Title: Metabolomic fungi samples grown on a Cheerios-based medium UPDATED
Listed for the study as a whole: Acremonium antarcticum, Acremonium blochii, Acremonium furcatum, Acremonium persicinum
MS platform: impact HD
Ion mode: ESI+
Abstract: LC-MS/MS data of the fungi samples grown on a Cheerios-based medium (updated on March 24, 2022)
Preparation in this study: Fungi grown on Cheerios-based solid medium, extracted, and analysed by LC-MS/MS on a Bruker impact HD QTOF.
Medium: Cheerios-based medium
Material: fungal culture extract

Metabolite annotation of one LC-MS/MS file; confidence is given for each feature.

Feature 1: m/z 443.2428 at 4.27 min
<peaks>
113.0580:0.36
151.0402:0.39
173.1325:0.34 C13H17+
179.0677:0.33
207.0664:0.60
215.1795:0.73 C16H23+
225.1634:0.45 C17H21+
243.1742:1.00 C17H23O+
269.1903:0.55 C19H25O+
287.1996:0.38 C19H27O2+
</peaks>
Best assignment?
Composition C26H35O6+; not identified further.
Chance of each structure for C26H34O6 [M+H]+: Cinobufagin, CC(=O)OC1C(c2ccc(=O)oc2)C2(C)CCC3C(CCC4CC(O)CCC43C)C23OC13 (0.26); CC(=O)OC1CCC2(C)C(CCC3C2CCC2(C)C(c4ccc(=O)oc4)C(O)C4OC342)C1 (0.14); CC(=O)OC1CCC2(C)C(CCC3C2CCC2(C)C(c4ccc(=O)oc4)CC(=O)C32O)C1 (0.09); none of these (0.51)

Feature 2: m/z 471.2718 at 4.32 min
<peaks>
151.1117:0.05 C10H15O+
231.0631:0.11 C11H12NaO4+
232.0705:1.00 C11H13NaO4+•
233.0772:0.46 C11H14NaO4+
234.0813:0.05
261.1825:0.48 C15H26NaO2+
262.1860:0.10
439.2460:0.06 C25H36NaO5+ (loss of CH4O)
471.2712:0.16 C26H40NaO6+ precursor
</peaks>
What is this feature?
C26H40NaO6+; most likely C26H40O6 as [M+Na]+. No structure assigned. Likely class: Prenol lipids.
Chance of each structure for C26H40O6 [M+Na]+: COC(=O)C1=C(C)C(C)(CC=C(C)CCC=C(C)CCC(O)C(C)(C)O)C(O)=C(C)C1=O (0.30); COC(=O)C1=C(C)C(C)(CC=C(C)CCC2C(C)(O)CCC(O)C2(C)C)C(=O)C(C)=C1O (0.13); COc1cc(C=CCO)cc(OC)c1OCC=C(C)CCC=C(C)CCC(O)C(C)(C)O (in silico) (0.06); none of these (0.51)

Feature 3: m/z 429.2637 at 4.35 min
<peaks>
133.1015:0.51 C10H13+
145.0998:0.61 C11H13+
151.0391:0.56 C8H7O3+
171.1183:0.44
185.1323:0.45 C14H17+
187.1483:0.58 C14H19+
215.1788:0.92 C16H23+
227.1795:1.00 C17H23+
245.1901:0.59 C17H25O+
339.9883:0.49
</peaks>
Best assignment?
Composition C26H37O5+; not identified further.

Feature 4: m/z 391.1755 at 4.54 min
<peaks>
175.0388:0.13 C10H7O3+
187.0385:0.07 C11H7O3+
189.0555:0.04
233.1173:0.09 C14H17O3+
243.1008:0.14 C15H15O3+
261.1122:1.00 C15H17O4+
262.1162:0.17
271.1345:0.04
279.1234:0.15 C15H19O5+
373.1667:0.04
</peaks>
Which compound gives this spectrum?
C21H27O7+; most likely C21H26O7 as [M+H]+. No structure assigned.

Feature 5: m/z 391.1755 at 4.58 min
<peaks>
175.0384:0.15 C10H7O3+
187.0384:0.07 C11H7O3+
189.0545:0.03
233.1169:0.07 C14H17O3+
243.1012:0.13 C15H15O3+
261.1122:1.00 C15H17O4+
262.1158:0.17
271.1332:0.03
279.1228:0.15 C15H19O5+
373.1638:0.04 C21H25O6+ (loss of H2O)
</peaks>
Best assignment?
C21H27O7+; most likely C21H26O7 as [M+H]+. No structure assigned.

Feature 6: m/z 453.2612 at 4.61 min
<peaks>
231.0614:0.03
232.0703:1.00 C11H13NaO4+•
233.0771:0.39 C11H14NaO4+
234.0811:0.04
453.2622:0.18 C26H38NaO5+ precursor
</peaks>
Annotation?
C26H38NaO5+; most likely C26H38O5 as [M+Na]+. No structure assigned. Likely class: Prenol lipids.
Chance of each structure for C26H38O5 [M+Na]+: COC(=O)C1=C(C)C(C)(CC=C(C)CCC=C(C)CCC2OC2(C)C)C(=O)C(C)=C1O (0.21); C=C1CCC(O)C(C)(C)C1CCC(C)=CCC1(C)C(=O)C(C)=C(O)C(C(=O)OC)=C1C (0.05); COc1cc(C=CCO)cc(OC)c1OCC=C(C)CCC=C(C)CCC1OC1(C)C (in silico) (0.03); none of these (0.71)

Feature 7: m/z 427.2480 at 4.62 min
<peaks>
151.0387:0.72 C8H7O3+
159.1164:0.18 C12H15+
169.0497:0.17 C8H9O4+
175.1483:0.20 C13H19+
183.1170:0.19 C14H15+
185.1321:0.32 C14H17+
215.1796:0.40 C16H23+
225.1633:0.33 C17H21+
243.1746:1.00 C17H23O+
244.1786:0.20
</peaks>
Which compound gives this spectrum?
Composition C26H35O5+; not identified further.

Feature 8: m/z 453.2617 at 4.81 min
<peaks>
231.0625:0.06 C11H12NaO4+
232.0706:1.00 C11H13NaO4+•
233.0766:0.29
234.0796:0.04
453.2622:0.24 C26H38NaO5+ precursor
</peaks>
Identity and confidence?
C26H38NaO5+; most likely C26H38O5 as [M+Na]+. No structure assigned.
Chance of each structure for C26H38O5 [M+Na]+: COC(=O)C1=C(C)C(C)(CC=C(C)CCC=C(C)CCC2OC2(C)C)C(=O)C(C)=C1O (0.21); C=C1CCC(O)C(C)(C)C1CCC(C)=CCC1(C)C(=O)C(C)=C(O)C(C(=O)OC)=C1C (0.05); COc1cc(C=CCO)cc(OC)c1OCC=C(C)CCC=C(C)CCC1OC1(C)C (in silico) (0.03); none of these (0.71)

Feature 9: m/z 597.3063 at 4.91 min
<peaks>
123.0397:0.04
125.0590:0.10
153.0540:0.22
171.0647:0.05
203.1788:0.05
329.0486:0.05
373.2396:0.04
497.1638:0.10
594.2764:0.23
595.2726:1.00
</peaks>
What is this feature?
Not annotated.

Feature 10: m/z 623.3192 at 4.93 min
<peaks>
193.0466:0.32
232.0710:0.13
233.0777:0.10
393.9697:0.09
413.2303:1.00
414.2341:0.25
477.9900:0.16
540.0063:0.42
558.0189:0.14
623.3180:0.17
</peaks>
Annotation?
No annotation.

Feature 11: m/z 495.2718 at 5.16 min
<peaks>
231.0627:0.05 C11H12NaO4+
232.0706:1.00 C11H13NaO4+•
233.0772:0.43 C11H14NaO4+
234.0802:0.04
435.2507:0.04
493.3142:0.05
495.2723:0.16 C28H40NaO6+ precursor
</peaks>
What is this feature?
C28H40NaO6+; most likely C28H40O6 as [M+Na]+. No structure assigned. Likely class: Prenol lipids.

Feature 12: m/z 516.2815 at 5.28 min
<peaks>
84.0807:0.36 C5H10N+
155.1169:0.27 C8H15N2O+
183.1111:0.09
223.1082:0.20 C11H15N2O3+
224.1123:0.04
231.1487:0.69 C14H19N2O+
232.1529:0.11
259.1447:0.31 C15H19N2O2+
334.1768:1.00
335.1793:0.24
</peaks>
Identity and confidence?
C26H38N5O6+; most likely C26H37N5O6 as [M+H]+. No structure assigned.

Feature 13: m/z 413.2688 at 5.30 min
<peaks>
107.0855:0.28 C8H11+
121.1011:0.38 C9H13+
133.1010:0.36 C10H13+
135.1171:0.34 C10H15+
151.0382:0.73 C8H7O3+
159.1156:0.38 C12H15+
173.1327:0.49 C13H17+
189.1647:0.35
191.1075:0.33
229.1951:1.00 C17H25+
</peaks>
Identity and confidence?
Composition C26H37O4+; not identified further.

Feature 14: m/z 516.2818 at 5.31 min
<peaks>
84.0809:0.28 C5H10N+
120.0803:0.07 C8H10N+
155.1175:0.24 C8H15N2O+
183.1135:0.10
223.1078:0.16 C11H15N2O3+
231.1492:0.57 C14H19N2O+
232.1530:0.11
259.1442:0.25 C15H19N2O2+
334.1766:1.00
335.1794:0.23
</peaks>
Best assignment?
C26H38N5O6+; most likely C26H37N5O6 as [M+H]+. No structure assigned.

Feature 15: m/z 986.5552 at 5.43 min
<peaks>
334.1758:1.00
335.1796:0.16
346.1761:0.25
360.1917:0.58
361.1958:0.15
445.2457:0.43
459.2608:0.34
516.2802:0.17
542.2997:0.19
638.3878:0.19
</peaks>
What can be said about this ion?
Unassigned.

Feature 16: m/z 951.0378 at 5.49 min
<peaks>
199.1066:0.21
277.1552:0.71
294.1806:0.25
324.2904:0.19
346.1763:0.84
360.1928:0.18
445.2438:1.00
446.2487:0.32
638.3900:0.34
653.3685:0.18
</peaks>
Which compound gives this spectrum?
Unknown.

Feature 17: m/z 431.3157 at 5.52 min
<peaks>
113.0595:0.04
161.1322:0.37 C12H17+
162.1358:0.05
253.1951:0.05 C19H25+
271.2061:1.00 C19H27O+
272.2095:0.22
355.2636:0.05 C24H35O2+ (loss of C3H8O2)
413.3061:0.14 C27H41O3+ (loss of H2O)
414.3084:0.04
429.3204:0.07
</peaks>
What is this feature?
Composition C27H43O4+; not identified further.

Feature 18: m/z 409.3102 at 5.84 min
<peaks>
185.1318:0.31 C14H17+
195.1161:0.63 C15H15+
213.1274:0.53 C15H17O+
223.1464:0.29 C17H19+
267.1743:0.68 C19H23O+
295.2040:0.29 C21H27O+
309.2205:0.29 C22H29O+
321.2208:0.49 C23H29O+ (loss of C5H12O)
391.3006:0.30 C28H39O+ (loss of H2O)
409.3110:1.00 C28H41O2+ precursor
</peaks>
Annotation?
Composition C28H41O2+; not identified further.

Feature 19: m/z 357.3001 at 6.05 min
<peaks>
81.0709:0.43
93.0706:0.50
95.0848:0.60 C7H11+
109.1008:0.67 C8H13+
121.1011:1.00 C9H13+
123.0791:0.55
135.1165:0.96 C10H15+
149.1329:0.55 C11H17+
247.2431:0.58
265.2522:0.54 C18H33O+ (loss of C3H8O3)
</peaks>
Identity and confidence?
[M+H]+ of C21H40O4. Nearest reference: MG 18:1; the fit is partial. Compound class: monoacylglycerol.

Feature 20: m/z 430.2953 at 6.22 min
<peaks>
119.0849:0.14 C9H11+
123.0806:0.14
161.1321:0.15 C12H17+
170.1159:0.20
182.1175:0.45 C10H16NO2+
196.0961:0.53 C10H14NO3+
214.1063:1.00 C10H16NO4+
215.1112:0.17
340.2285:0.14
412.2852:0.41 C26H38NO3+ (loss of H2O)
</peaks>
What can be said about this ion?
Level 3: C26H39NO4 | [M+H]+ | CCC(C)c1c(O)c(C(=O)C2C3C(C)CC(C)CC3C=CC2C2(C)OC2C)c(O)n1C or isomer

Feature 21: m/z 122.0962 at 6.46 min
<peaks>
79.0535:0.15 C6H7+ (loss of C2H5N)
105.0436:0.10
106.0653:0.30 C7H8N+ (loss of CH4)
107.0715:0.22
120.0801:0.11
122.0964:1.00 C8H12N+ precursor
</peaks>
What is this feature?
C8H12N+; most likely C8H11N as [M+H]+. No structure assigned. Likely class: Pyridines and derivatives.
Chance of each structure for C8H11N [M+H]+: 2,4,6-Trimethylpyridine, Cc1cc(C)nc(C)c1 (0.38); 2,3,6-trimethylpyridine, Cc1ccc(C)c(C)n1 (0.04); none of these (0.58)

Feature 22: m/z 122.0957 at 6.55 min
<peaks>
77.0387:0.12 C6H5+ (loss of C2H7N)
79.0544:0.14 C6H7+ (loss of C2H5N)
80.0515:0.04
81.0709:0.05
105.0470:0.08
106.0654:0.22 C7H8N+ (loss of CH4)
107.0721:0.28 C7H9N+•
108.0752:0.03
120.0814:0.09
122.0958:1.00 C8H12N+ precursor
</peaks>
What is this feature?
C8H12N+; most likely C8H11N as [M+H]+. No structure assigned.
Chance of each structure for C8H11N [M+H]+: 2,4,6-Trimethylpyridine, Cc1cc(C)nc(C)c1 (0.21); 3,5-Xylidine, Cc1cc(C)cc(N)c1 (0.04); 2,3-Xylidine, Cc1cccc(N)c1C (0.03); 2,4-Dimethylaniline, Cc1ccc(N)c(C)c1 (0.03); none of these (0.69)

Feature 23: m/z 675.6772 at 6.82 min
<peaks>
97.1010:0.04 C7H13+
114.0911:0.04
128.1067:0.04
135.1161:0.05 C10H15+
149.1320:0.04 C11H17+
303.3054:0.13 C22H39+
321.3153:0.24 C22H41O+
322.3185:0.05
338.3421:1.00 C22H44NO+
339.3455:0.25
</peaks>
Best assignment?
Composition C44H87N2O2+; not identified further.

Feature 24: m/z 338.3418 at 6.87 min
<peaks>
83.0851:0.67 C6H11+
95.0850:0.51 C7H11+
97.1006:0.69 C7H13+
100.0755:0.51 C5H10NO+
107.0858:0.42 C8H11+
114.0910:0.50 C6H12NO+
121.1005:0.54 C9H13+
135.1156:0.65 C10H15+
149.1323:0.52 C11H17+
338.3425:1.00 C22H44NO+ precursor
</peaks>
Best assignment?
Composition C22H44NO+; not identified further. Likely class: Fatty Acyls.

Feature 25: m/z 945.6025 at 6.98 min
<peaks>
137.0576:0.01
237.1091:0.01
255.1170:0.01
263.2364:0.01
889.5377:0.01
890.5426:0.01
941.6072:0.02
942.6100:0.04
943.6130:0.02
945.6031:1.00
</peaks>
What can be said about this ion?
Not annotated.

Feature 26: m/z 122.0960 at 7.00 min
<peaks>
65.0389:0.03 C5H5+ (loss of C3H7N)
77.0368:0.04
79.0546:0.16 C6H7+ (loss of C2H5N)
81.0701:0.03 C6H9+ (loss of C2H3N)
105.0435:0.08
106.0644:0.24 C7H8N+ (loss of CH4)
107.0725:0.19 C7H9N+•
108.0781:0.03
120.0827:0.06
122.0960:1.00 C8H12N+ precursor
</peaks>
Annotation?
C8H12N+; most likely C8H11N as [M+H]+. No structure assigned. Likely class: Pyridines and derivatives.
Chance of each structure for C8H11N [M+H]+: 2,4,6-Trimethylpyridine, Cc1cc(C)nc(C)c1 (0.38); 2,3,6-trimethylpyridine, Cc1ccc(C)c(C)n1 (0.04); none of these (0.58)

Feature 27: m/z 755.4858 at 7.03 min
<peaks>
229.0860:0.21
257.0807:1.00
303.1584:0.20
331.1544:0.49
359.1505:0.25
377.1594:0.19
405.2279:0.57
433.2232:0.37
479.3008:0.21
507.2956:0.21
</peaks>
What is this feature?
Unassigned.

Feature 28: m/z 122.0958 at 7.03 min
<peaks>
77.0370:0.04
79.0540:0.18 C6H7+ (loss of C2H5N)
80.0602:0.02
81.0711:0.04
105.0451:0.07
106.0642:0.22 C7H8N+ (loss of CH4)
107.0732:0.21 C7H9N+•
108.0749:0.03
120.0796:0.15
122.0960:1.00 C8H12N+ precursor
</peaks>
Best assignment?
Level 3: related to the [M+H]+ ion of 3,5-Dimethylpyridine, Cc1cncc(C)c1, with +CH2 (+14.0157 Da). 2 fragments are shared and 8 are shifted. Likely C8H11N, observed as [M+H]+. Reads as one more CH2 (methylated form or homolog). The link is tentative.

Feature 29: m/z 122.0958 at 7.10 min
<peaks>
77.0379:0.08 C6H5+ (loss of C2H7N)
78.0348:0.02
79.0544:0.16 C6H7+ (loss of C2H5N)
81.0681:0.04
92.0494:0.02 C6H6N+ (loss of C2H6)
105.0449:0.10
106.0651:0.23 C7H8N+ (loss of CH4)
107.0720:0.23 C7H9N+•
120.0812:0.09
122.0960:1.00 C8H12N+ precursor
</peaks>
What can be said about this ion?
Composition C8H12N+; not identified further.

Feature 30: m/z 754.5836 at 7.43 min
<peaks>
259.2431:0.16
276.2686:1.00 C19H34N+
277.2718:0.20
280.2636:0.49 C18H34NO+
294.2795:0.16 C19H36NO+
376.3210:0.24 C24H42NO2+
538.4980:0.40
556.5089:0.43 C37H66NO2+
557.5121:0.15
574.5191:0.24 C37H68NO3+
</peaks>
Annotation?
C43H80NO9+; most likely C43H79NO9 as [M+H]+. No structure assigned.

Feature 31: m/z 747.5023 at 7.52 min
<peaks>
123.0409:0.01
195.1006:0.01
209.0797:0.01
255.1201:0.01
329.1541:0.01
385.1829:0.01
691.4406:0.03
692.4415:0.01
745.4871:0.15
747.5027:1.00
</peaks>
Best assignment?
Unassigned.

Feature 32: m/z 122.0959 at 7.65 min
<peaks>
77.0391:0.05 C6H5+ (loss of C2H7N)
79.0537:0.14 C6H7+ (loss of C2H5N)
81.0704:0.03 C6H9+ (loss of C2H3N)
94.0651:0.02 C6H8N+ (loss of C2H4)
95.0485:0.03
105.0442:0.06
106.0651:0.25 C7H8N+ (loss of CH4)
107.0720:0.26 C7H9N+•
120.0798:0.12
122.0959:1.00 C8H12N+ precursor
</peaks>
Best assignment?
Composition C8H12N+; not identified further.

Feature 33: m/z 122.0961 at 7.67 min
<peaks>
77.0388:0.04 C6H5+ (loss of C2H7N)
79.0539:0.13 C6H7+ (loss of C2H5N)
80.0492:0.02 C5H6N+ (loss of C3H6)
81.0712:0.02
105.0460:0.08
106.0654:0.22 C7H8N+ (loss of CH4)
107.0722:0.20 C7H9N+•
108.0761:0.06
120.0808:0.06
122.0965:1.00 C8H12N+ precursor
</peaks>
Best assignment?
Level 3: related to the [M+H]+ ion of 3,5-Dimethylpyridine, Cc1cncc(C)c1, with +CH2 (+14.0157 Da). (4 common, 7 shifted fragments) Likely C8H11N, observed as [M+H]+. Probably one more CH2 (methylated form or homolog); the site is not known. Treat the relationship as a lead only.

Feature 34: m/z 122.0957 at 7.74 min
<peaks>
77.0390:0.03 C6H5+ (loss of C2H7N)
78.0332:0.02 C5H4N+ (loss of C3H8)
79.0544:0.11 C6H7+ (loss of C2H5N)
81.0689:0.04 C6H9+ (loss of C2H3N)
95.0498:0.02
105.0445:0.08
106.0647:0.26 C7H8N+ (loss of CH4)
107.0724:0.20 C7H9N+•
120.0804:0.16
122.0958:1.00 C8H12N+ precursor
</peaks>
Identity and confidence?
Composition C8H12N+; not identified further.

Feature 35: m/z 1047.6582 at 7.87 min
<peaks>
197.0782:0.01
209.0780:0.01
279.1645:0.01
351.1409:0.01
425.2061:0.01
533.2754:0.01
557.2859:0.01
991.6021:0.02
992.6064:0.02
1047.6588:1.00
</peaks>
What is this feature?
Not annotated.

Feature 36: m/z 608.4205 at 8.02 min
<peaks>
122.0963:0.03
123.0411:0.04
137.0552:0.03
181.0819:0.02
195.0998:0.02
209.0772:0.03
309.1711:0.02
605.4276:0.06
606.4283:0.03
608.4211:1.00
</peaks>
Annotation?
Unassigned.

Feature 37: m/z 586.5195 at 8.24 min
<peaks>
306.2791:1.00 C20H36NO+
307.2819:0.20
324.2900:0.19 C20H38NO2+
325.2928:0.05
</peaks>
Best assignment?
C38H68NO3+; most likely C38H67NO3 as [M+H]+. No structure assigned. Likely class: Fatty Acyls.
Chance of each structure for C38H67NO3 [M+H]+: CCCCCC=CCC=CCCCCCCCC(=O)NCCOC(=O)CCCCCCCC=CCC=CCCCCC (in silico) (0.18); CCCCCC=CCC=CCCCCCCCC(=O)N(CCO)C(=O)CCCCCCCC=CCC=CCCCCC (0.04); none of these (0.78)

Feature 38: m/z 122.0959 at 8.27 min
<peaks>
77.0390:0.03 C6H5+ (loss of C2H7N)
79.0533:0.10 C6H7+ (loss of C2H5N)
80.0576:0.03
81.0699:0.05 C6H9+ (loss of C2H3N)
95.0493:0.06
105.0457:0.06
106.0649:0.22 C7H8N+ (loss of CH4)
107.0719:0.18 C7H9N+•
120.0804:0.08
122.0960:1.00 C8H12N+ precursor
</peaks>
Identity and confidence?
Level 3: related to the [M+H]+ ion of 3,5-Dimethylpyridine, Cc1cncc(C)c1, with +CH2 (+14.0157 Da). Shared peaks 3, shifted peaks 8. Ion C8H12N+, neutral C8H11N. Most simply one more CH2 (methylated form or homolog), position undetermined. Treat the relationship as a lead only.
